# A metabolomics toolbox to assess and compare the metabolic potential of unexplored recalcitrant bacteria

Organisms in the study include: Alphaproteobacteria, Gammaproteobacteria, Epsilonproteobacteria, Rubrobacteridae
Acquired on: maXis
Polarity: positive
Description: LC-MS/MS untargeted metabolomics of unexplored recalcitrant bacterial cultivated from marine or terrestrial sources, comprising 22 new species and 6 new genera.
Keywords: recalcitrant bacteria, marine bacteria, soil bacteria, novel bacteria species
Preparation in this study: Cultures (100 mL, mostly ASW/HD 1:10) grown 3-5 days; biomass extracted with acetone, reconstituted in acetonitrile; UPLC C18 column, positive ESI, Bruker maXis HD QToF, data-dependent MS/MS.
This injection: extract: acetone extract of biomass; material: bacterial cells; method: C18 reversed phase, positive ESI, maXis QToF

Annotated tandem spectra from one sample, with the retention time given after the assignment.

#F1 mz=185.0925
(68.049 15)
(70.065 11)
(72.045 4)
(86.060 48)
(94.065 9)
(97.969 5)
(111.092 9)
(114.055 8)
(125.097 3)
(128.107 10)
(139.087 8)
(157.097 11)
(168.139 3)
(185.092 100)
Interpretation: C8H13N2O3+; most likely C8H12N2O3 as [M+H]+. No structure assigned. (p = 0.86). Elutes at 132 s.
Candidates for C8H12N2O3 [M+H]+, with the chance of each: S,R,R-cyclo(Ala, OHPro), CC1N=C(O)C2CC(O)CN2C1=O 47%; CN1CC(=O)N2CC(O)CC2C1=O 8%; CC1NC(=O)C2C(O)CCN2C1=O (in silico) 3%; none of these 42%
Peak formulas, by exact mass: m/z 68.049 C4H6N+; m/z 70.065 C4H8N+; m/z 72.045 C3H6NO+; m/z 86.060 C4H8NO+; m/z 94.065 C6H8N+; m/z 111.092 C6H11N2+; m/z 114.055 C5H8NO2+; m/z 139.087 C7H11N2O+; m/z 157.097 C7H13N2O2+; m/z 185.092 precursor

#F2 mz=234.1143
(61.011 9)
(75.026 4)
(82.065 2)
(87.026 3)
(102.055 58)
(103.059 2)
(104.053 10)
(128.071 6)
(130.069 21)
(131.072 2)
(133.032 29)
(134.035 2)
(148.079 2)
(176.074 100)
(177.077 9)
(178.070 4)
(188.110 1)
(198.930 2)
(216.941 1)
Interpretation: C10H20NO3S+; most likely C10H19NO3S as [M+H]+. No structure assigned. Likely class: Carboxylic acids and derivatives. (p = 1.00). Elutes at 238 s.
Candidates for C10H19NO3S [M+H]+, with the chance of each: CSCCC(NC(C)CC(C)=O)C(=O)O 26%; none of these 74%
Peak formulas, by exact mass: m/z 61.011 C2H5S+; m/z 75.026 C3H7S+; m/z 102.055 C4H8NO2+; m/z 104.053 C4H10NS+; m/z 128.071 C6H10NO2+; m/z 130.069 C6H12NS+; m/z 133.032 C5H9O2S+; m/z 176.074 C7H14NO2S+

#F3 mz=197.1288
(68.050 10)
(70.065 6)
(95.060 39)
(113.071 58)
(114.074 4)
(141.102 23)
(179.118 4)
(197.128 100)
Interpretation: Ion formula C10H17N2O2+; adduct and structure open. (p = 0.99). Elutes at 88 s.
Peak formulas, by exact mass: m/z 68.050 C4H6N+; m/z 70.065 C4H8N+; m/z 95.060 C5H7N2+; m/z 113.071 C5H9N2O+; m/z 141.102 C7H13N2O+; m/z 179.118 C10H15N2O+; m/z 197.128 precursor

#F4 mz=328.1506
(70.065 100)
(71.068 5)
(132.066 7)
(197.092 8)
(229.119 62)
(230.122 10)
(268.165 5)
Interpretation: C14H22N3O6+; most likely C14H21N3O6 as [M+H]+. No structure assigned. Likely class: Carboxylic acids and derivatives. (p = 0.99). Elutes at 269 s.
Candidates for C14H21N3O6 [M+H]+, with the chance of each: CC(=O)NCC(=O)N1CCCC1C(=O)N1CC(O)CC1C(=O)O (in silico) 19%; none of these 81%
Peak formulas, by exact mass: m/z 70.065 C4H8N+; m/z 132.066 C5H10NO3+; m/z 197.092 C9H13N2O3+; m/z 229.119 C10H17N2O4+

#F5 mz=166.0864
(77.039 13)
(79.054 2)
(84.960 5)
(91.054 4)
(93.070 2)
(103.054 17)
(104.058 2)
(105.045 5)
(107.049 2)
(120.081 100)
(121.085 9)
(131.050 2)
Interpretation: Neutral formula C9H11NO2 ([M+H]+); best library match Phenylalanine, SMILES NC(Cc1ccccc1)C(=O)O. Elutes at 185 s.
Peak formulas, by exact mass: m/z 77.039 C6H5+; m/z 79.054 C6H7+; m/z 91.054 C7H7+; m/z 93.070 C7H9+; m/z 103.054 C8H7+; m/z 107.049 C7H7O+; m/z 120.081 C8H10N+

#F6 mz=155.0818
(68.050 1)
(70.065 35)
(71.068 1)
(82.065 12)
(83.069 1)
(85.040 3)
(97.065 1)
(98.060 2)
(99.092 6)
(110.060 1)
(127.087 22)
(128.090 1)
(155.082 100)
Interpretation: [M+H]+ of C7H10N2O2: Cyclo-prolylglycine, O=C1NCC(=O)N2CCCC12, or an isomer much like it. Likely class: Carboxylic acids and derivatives. (p = 0.91). Elutes at 153 s.
Candidates for C7H10N2O2 [M+H]+, with the chance of each: Cyclo-prolylglycine, O=C1NCC(=O)N2CCCC12 91%; none of these 9%
Peak formulas, by exact mass: m/z 70.065 C4H8N+; m/z 82.065 C5H8N+; m/z 85.040 C3H5N2O+; m/z 98.060 C5H8NO+; m/z 99.092 C5H11N2+; m/z 127.087 C6H11N2O+; m/z 155.082 precursor

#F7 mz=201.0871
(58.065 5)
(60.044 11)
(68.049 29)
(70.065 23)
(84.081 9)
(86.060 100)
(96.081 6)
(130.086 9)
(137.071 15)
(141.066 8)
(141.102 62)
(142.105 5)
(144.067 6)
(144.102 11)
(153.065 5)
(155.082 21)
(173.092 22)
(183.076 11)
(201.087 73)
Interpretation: C8H13N2O4+; most likely C8H12N2O4 as [M+H]+. No structure assigned. Likely class: Carboxylic acids and derivatives. (p = 0.75). Elutes at 83 s.
Candidates, with the chance of each: O=C1C(CO)N=C(O)C2CC(O)CN12 as [M+H]+ 20%; Hydroxyprolyl-Serine, O=C(O)C(CO)NC(=O)C1CC(O)CN1 as [M+H-H2O]+ 9%; O=C1C(CO)NC(=O)C2(O)CCCN12 as [M+H]+ (in silico) 7%; NC1COC2CCC(C(=O)O)N2C1=O as [M+H]+ 3%; none of these 61%
Peak formulas, by exact mass: m/z 58.065 C3H8N+; m/z 60.044 C2H6NO+; m/z 68.049 C4H6N+; m/z 70.065 C4H8N+; m/z 84.081 C5H10N+; m/z 86.060 C4H8NO+; m/z 96.081 C6H10N+; m/z 130.086 C6H12NO2+; m/z 137.071 C7H9N2O+; m/z 141.066 C6H9N2O2+; m/z 144.067 C6H10NO3+; m/z 153.065 C7H9N2O2+; m/z 155.082 C7H11N2O2+; m/z 173.092 C7H13N2O3+; m/z 183.076 C8H11N2O3+; m/z 201.087 precursor

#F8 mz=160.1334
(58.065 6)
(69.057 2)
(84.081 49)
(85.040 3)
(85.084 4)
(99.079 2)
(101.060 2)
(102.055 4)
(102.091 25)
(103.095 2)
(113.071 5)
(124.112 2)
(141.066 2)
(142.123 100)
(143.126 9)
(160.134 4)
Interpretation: Ion formula C8H18NO2+; adduct and structure open. (p = 1.00). Elutes at 83 s.
Peak formulas, by exact mass: m/z 58.065 C3H8N+; m/z 84.081 C5H10N+; m/z 102.055 C4H8NO2+; m/z 102.091 C5H12NO+; m/z 142.123 C8H16NO+; m/z 160.134 precursor

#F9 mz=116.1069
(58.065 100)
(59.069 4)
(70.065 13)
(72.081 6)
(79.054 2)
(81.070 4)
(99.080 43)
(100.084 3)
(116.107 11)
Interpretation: Ion formula C6H14NO+; adduct and structure open. (p = 0.99). Elutes at 86 s.
Peak formulas, by exact mass: m/z 58.065 C3H8N+; m/z 70.065 C4H8N+; m/z 72.081 C4H10N+; m/z 99.080 C6H11O+; m/z 116.107 precursor

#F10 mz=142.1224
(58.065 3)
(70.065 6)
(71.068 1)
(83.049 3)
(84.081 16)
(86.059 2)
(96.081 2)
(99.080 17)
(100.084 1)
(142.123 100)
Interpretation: Ion formula C8H16NO+; adduct and structure open. (p = 0.99). Elutes at 86 s.
Peak formulas, by exact mass: m/z 58.065 C3H8N+; m/z 70.065 C4H8N+; m/z 83.049 C5H7O+; m/z 84.081 C5H10N+; m/z 86.059 C4H8NO+; m/z 96.081 C6H10N+; m/z 99.080 C6H11O+; m/z 142.123 precursor
